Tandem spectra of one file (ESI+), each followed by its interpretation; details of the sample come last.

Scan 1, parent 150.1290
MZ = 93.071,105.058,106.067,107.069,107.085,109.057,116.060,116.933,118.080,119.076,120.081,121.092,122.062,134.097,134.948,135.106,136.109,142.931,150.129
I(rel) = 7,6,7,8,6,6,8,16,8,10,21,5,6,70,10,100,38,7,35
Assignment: The ion is C10H16N+. Estimated probability 1.00. Elutes at 273 s.

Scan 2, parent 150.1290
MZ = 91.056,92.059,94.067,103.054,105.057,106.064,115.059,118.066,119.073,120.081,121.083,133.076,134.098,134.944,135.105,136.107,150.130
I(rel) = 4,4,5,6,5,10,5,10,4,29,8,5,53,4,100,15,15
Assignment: Assigned ions: 134.098 C9H12N+, 120.081 C8H10N+, 94.067 C6H8N+. The ion is C10H16N+. Likely class: Pyridines and derivatives. Estimated probability 1.00. Elutes at 337 s.

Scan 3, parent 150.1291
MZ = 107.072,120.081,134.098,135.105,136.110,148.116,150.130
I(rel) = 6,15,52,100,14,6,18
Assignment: The ion is C10H16N+. Estimated probability 1.00. Elutes at 371 s.

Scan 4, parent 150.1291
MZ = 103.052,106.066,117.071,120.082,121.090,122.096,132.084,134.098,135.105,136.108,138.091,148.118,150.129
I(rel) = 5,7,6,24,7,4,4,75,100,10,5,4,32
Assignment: Assigned ions: 134.098 C9H12N+, 120.082 C8H10N+, 106.066 C7H8N+. The ion is C10H16N+. Likely class: Pyridines and derivatives. Estimated probability 1.00. Elutes at 405 s.

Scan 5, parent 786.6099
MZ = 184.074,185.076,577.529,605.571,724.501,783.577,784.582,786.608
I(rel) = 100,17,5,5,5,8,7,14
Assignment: The ion is C44H85NO8P+. Likely class: Glycerophospholipids. Estimated probability 1.00. Elutes at 412 s.

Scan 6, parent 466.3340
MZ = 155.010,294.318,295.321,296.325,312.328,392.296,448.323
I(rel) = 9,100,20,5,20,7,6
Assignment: Peaks explained: 392.296 C20H43NO4P+, 312.328 C20H42NO+, 294.318 C20H40N+. C23H49NO6P+; most likely C23H48NO6P as [M+H]+. No structure assigned. Likely class: Glycerophospholipids. Estimated probability 0.95. Elutes at 416 s.
Chance of each structure for C23H48NO6P [M+H]+: CCCCCCCCC=CCCCCCCCCNCCOP(=O)(O)OCC(O)CO (in silico) (0.09); none of these (0.91)

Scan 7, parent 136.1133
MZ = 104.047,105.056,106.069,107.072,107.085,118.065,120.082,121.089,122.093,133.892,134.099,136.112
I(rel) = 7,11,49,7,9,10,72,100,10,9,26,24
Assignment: The ion is C9H14N+. Likely class: Pyridines and derivatives. Estimated probability 1.00. Elutes at 542 s.

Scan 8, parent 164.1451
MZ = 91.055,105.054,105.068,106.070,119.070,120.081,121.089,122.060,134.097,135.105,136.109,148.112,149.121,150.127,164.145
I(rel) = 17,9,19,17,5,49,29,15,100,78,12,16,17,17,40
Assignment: C11H18N+; most likely C11H17N as [M+H]+. No structure assigned. Estimated probability 0.96. Elutes at 569 s.

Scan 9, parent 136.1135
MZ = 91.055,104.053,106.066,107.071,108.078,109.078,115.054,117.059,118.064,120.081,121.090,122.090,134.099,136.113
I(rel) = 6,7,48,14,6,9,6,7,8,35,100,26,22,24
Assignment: The ion is C9H14N+. Estimated probability 1.00. Elutes at 575 s.

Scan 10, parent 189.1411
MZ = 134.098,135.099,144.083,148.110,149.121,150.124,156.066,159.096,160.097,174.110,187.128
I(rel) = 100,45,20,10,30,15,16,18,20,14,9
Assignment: Fragment formulas: 144.083 C10H10N+, 134.098 C9H12N+. The ion is C12H17N2+. Estimated probability 0.99. Elutes at 584 s.

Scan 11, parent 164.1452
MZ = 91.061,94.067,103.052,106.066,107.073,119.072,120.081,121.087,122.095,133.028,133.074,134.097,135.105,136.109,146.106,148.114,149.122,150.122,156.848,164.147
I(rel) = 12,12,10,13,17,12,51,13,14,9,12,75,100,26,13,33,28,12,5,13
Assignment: Main product ions: 148.114 C10H14N+, 134.097 C9H12N+, 120.081 C8H10N+, 106.066 C7H8N+. C11H18N+; most likely C11H17N as [M+H]+. No structure assigned. Estimated probability 0.97. Elutes at 634 s.

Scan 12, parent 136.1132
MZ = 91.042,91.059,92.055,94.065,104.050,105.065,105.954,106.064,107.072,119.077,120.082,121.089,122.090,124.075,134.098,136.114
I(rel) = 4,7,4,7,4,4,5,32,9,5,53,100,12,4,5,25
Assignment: The ion is C9H14N+. Likely class: Pyridines and derivatives. Estimated probability 1.00. Elutes at 642 s.

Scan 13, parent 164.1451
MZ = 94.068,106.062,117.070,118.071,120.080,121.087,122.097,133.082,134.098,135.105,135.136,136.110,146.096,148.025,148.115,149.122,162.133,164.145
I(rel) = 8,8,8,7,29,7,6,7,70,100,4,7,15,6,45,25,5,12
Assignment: Peaks explained: 148.115 C10H14N+, 134.098 C9H12N+. C11H18N+; most likely C11H17N as [M+H]+. No structure assigned. Estimated probability 0.97. Elutes at 668 s.

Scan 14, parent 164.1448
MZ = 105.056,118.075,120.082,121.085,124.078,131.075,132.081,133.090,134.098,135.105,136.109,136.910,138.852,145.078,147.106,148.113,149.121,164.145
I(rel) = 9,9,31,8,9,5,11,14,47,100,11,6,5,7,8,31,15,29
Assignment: Fragments: 148.113 C10H14N+, 134.098 C9H12N+, 120.082 C8H10N+. C11H18N+; most likely C11H17N as [M+H]+. No structure assigned. Estimated probability 0.95. Elutes at 734 s.

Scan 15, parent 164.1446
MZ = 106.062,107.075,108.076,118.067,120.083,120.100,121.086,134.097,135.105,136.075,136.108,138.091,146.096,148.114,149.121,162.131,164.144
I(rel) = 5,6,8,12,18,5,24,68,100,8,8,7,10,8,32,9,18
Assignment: Fragment formulas: 148.114 C10H14N+, 134.097 C9H12N+, 120.083 C8H10N+. C11H18N+; most likely C11H17N as [M+H]+. No structure assigned. Likely class: Pyridines and derivatives. Estimated probability 0.98. Elutes at 735 s.

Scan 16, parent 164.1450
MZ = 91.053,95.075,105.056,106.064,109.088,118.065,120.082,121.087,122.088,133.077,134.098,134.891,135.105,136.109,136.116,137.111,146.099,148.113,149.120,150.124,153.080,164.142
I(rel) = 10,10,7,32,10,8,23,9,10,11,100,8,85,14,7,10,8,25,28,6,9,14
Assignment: Peaks explained: 148.113 C10H14N+, 134.098 C9H12N+, 120.082 C8H10N+. C11H18N+; most likely C11H17N as [M+H]+. No structure assigned. Likely class: Pyridines and derivatives. Estimated probability 0.96. Elutes at 736 s.

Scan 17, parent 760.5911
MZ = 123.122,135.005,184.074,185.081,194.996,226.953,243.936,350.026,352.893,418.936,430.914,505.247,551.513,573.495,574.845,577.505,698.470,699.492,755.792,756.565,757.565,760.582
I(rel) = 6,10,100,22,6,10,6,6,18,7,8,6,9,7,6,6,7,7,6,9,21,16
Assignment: Fragments: 577.505 C40H65O2+, 184.074 C5H15NO4P+. [M+H]+ of PC 34:1, C42H82NO8P. Estimated probability 1.00. Elutes at 755 s.

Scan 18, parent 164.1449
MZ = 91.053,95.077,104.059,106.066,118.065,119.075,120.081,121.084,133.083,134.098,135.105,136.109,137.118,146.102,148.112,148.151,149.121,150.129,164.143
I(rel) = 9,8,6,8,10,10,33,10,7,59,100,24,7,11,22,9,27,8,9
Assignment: Fragment formulas: 134.098 C9H12N+, 106.066 C7H8N+. C11H18N+; most likely C11H17N as [M+H]+. No structure assigned. Estimated probability 0.96. Elutes at 766 s.

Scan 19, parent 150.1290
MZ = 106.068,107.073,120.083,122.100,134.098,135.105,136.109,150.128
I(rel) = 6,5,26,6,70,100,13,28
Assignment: Main product ions: 134.098 C9H12N+, 120.083 C8H10N+. The ion is C10H16N+. Likely class: Pyridines and derivatives. Estimated probability 1.00. Elutes at 831 s.

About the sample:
Organism: Homo sapiens
Mass spectrometer: maXis
Study design: Longitudinal sputum samples from cystic fibrosis patients were profiled by untargeted LC-MS/MS to see how the sputum metabolome changes through pulmonary exacerbation, treatment and stable periods. The design also examines patient-to-patient variation, including one patient followed over several exacerbations.
Sample: extract: ethyl acetate then methanol; material: sputum; method: Bruker maXis qTOF, positive mode, LC-MS/MS; clinical group: cystic fibrosis
Dataset: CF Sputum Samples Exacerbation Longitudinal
